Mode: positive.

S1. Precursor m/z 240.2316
240.2320 100 precursor
198.2213 51 C13H28N+ (C2H2O lost)
69.0702 33 C5H9+ (C10H21NO lost)
97.1012 27 C7H13+ (C8H17NO lost)
83.0856 23 C6H11+ (C9H19NO lost)
111.1168 16 C8H15+ (C7H15NO lost)
60.0448 13 C2H6NO+ (C13H24 lost)
57.0705 11 C4H9+ (C11H21NO lost)
55.0546 9 C4H7+ (C11H23NO lost)
71.0857 7 C5H11+ (C10H19NO lost)
56.9851 6
Result: Composition C15H30NO+; not identified further. Confidence 1.00. Retention 349 s.

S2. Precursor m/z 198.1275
91.0543 100 C7H7+ (C7H9N lost)
156.1748 45
83.0856 25 C6H11+ (C8H5N lost)
198.1277 22 precursor
60.0449 15
69.0702 9 C5H9+ (C9H7N lost)
97.1015 8
55.0548 7 C4H7+ (C10H9N lost)
181.1012 7 C14H13+ (NH3 lost)
106.0651 5 C7H8N+ (C7H8 lost)
57.0704 2
139.1483 2
74.0964 1
58.0654 1
100.1116 1
Result: Composition C14H16N+; not identified further. Likely class: Benzene and substituted derivatives. Confidence 1.00. Retention 350 s.

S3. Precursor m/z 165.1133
165.1136 100 precursor
83.0605 78 C4H7N2+ (C4H6N2 lost)
148.0869 66 C8H10N3+ (NH3 lost)
124.0869 30 C6H10N3+ (C2H3N lost)
125.0821 6 C5H9N4+ (C3H4 lost)
66.0342 5 C4H4N+ (C4H9N3 lost)
107.0603 5 C6H7N2+ (C2H6N2 lost)
123.0917 5 C7H11N2+ (CH2N2 lost)
59.0608 4 C2H7N2+ (C6H6N2 lost)
125.0710 3
142.9668 3
147.0913 2
149.0926 2
149.0821 1
115.9641 1
84.0636 1
Result: Composition C8H13N4+; not identified further. Confidence 1.00. Retention 350 s.

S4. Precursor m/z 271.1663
271.1664 100 precursor
124.0869 33 C6H10N3+ (C8H9N3 lost)
148.0869 31 C8H10N3+ (C6H9N3 lost)
189.1136 17 C10H13N4+ (C4H6N2 lost)
230.1404 14 C12H16N5+ (C2H3N lost)
254.1400 6 C14H16N5+ (NH3 lost)
172.0871 3 C10H10N3+ (C4H9N3 lost)
213.1140 3 C12H13N4+ (C2H6N2 lost)
229.1448 2 C13H17N4+ (CH2N2 lost)
214.8875 2
75.8829 1
Result: Ion formula probably C14H19N6+. Confidence 0.58. Retention 352 s.

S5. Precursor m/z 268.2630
268.2635 100 precursor
226.2534 51 C15H32N+ (C2H2O lost)
83.0858 26 C6H11+ (C11H23NO lost)
97.1012 23 C7H13+ (C10H21NO lost)
60.0448 20 C2H6NO+
57.0703 20 C4H9+
69.0702 12 C5H9+ (C12H25NO lost)
55.0547 7 C4H7+
227.2554 6
64.9775 6
148.1410 6
213.2539 6
90.9767 6
129.1331 5
Result: Composition C17H34NO+; not identified further. Confidence 1.00. Retention 353 s.

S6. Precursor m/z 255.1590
195.1381 100 C12H19O2+ (C2H4O2 lost)
109.1012 20 C8H13+ (C6H10O4 lost)
149.1331 13 C11H17+ (C3H6O4 lost)
139.0755 12 C8H11O2+ (C6H12O2 lost)
151.1479 9 C11H19+ (C3H4O4 lost)
57.0704 8 C4H9+ (C10H14O4 lost)
135.0807 8 C9H11O+ (C5H12O3 lost)
95.0855 8 C7H11+ (C7H12O4 lost)
167.1433 8 C11H19O+ (C3H4O3 lost)
191.1438 6 C13H19O+ (CH2O2 + H2O lost)
137.0960 6 C9H13O+ (C5H10O3 lost)
255.1594 6 precursor
125.0961 5 C8H13O+ (C6H10O3 lost)
123.1168 3
193.1592 3
175.1479 3
100.0757 3
196.1406 3
111.0805 2
153.0916 2
83.0857 2
202.2079 1
107.0853 1
193.2227 1
177.1274 1
110.9296 1
60.9441 1
66.0405 1
182.0692 1
Result: C14H23O4+; most likely C14H22O4 as [M+H]+. No structure assigned. Confidence 0.91. Retention 619 s.

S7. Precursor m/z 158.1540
158.1541 100 precursor
102.0914 45 C5H12NO+ (C4H8 lost)
57.0704 13 C4H9+ (C5H11NO lost)
117.9596 4
116.1070 2
76.9332 2
135.9704 1
103.0948 1
74.0603 1
Result: C9H20NO+; most likely C9H19NO as [M+H]+. No structure assigned. Confidence 0.98. Retention 619 s.

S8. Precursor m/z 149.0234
149.0234 100 precursor
121.0285 20 C7H5O2+ (CO lost)
65.0390 3 C5H5+ (C3O3 lost)
107.0854 2
122.0312 2
Result: Composition C8H5O3+; not identified further. Confidence 0.99. Retention 623 s.

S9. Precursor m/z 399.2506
57.0704 100 C4H9+
199.0730 80 C6H16O5P+
101.0960 47 C6H13O+
55.0548 42 C4H7+
83.0857 28 C6H11+
299.1605 25 C12H28O6P+ (C6H12O lost)
98.9840 17 H4O4P+
143.0105 8 C2H8O5P+
59.0495 7 C3H7O+
124.9994 6 C2H6O4P+
200.0779 4
302.8138 4
132.1483 3
74.9940 3
Result: Tri(butoxyethyl)phosphate, CCCCOCCOP(=O)(OCCOCCCC)OCCOCCCC or a close isomer (C18H39O7P, [M+H]+). Confidence 0.96. Retention 633 s.
Chance of each structure for C18H39O7P [M+H]+: 48% Tri(butoxyethyl)phosphate, CCCCOCCOP(=O)(OCCOCCCC)OCCOCCCC; 52% something else

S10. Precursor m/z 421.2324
421.2332 100 precursor
146.9816 79 C2H5NaO4P+
321.1437 38 C12H27NaO6P+ (C6H12O lost)
221.0549 23 C6H15NaO5P+
203.0446 7 C6H13NaO4P+
232.2641 5
105.8509 4
57.0036 4
Result: C18H39NaO7P+; most likely C18H39O7P as [M+Na]+. No structure assigned. Likely class: Organic phosphoric acids and derivatives. Confidence 1.00. Retention 633 s.
Chance of each structure for C18H39O7P [M+Na]+: 10% Tri(butoxyethyl)phosphate, CCCCOCCOP(=O)(OCCOCCCC)OCCOCCCC; 90% something else

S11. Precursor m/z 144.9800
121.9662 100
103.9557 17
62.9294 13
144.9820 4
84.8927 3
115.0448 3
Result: No confident match or formula. Retention 669 s.

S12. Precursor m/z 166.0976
166.0973 100 precursor
124.0869 91 C6H10N3+ (C2H2O lost)
84.0445 39 C4H6NO+ (C4H6N2 lost)
149.0710 26 C8H9N2O+ (NH3 lost)
142.9667 13
115.9640 10
148.0868 9 C8H10N3+ (H2O lost)
125.0709 8 C6H9N2O+ (C2H3N lost)
125.0820 8
97.0522 6
74.0508 6
Result: Composition C8H12N3O+; not identified further. Confidence 1.00. Retention 822 s.

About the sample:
Instrument: Q Exactive
Run type: blank
Method: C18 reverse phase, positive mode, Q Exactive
Data set: ONR Primary - Stool
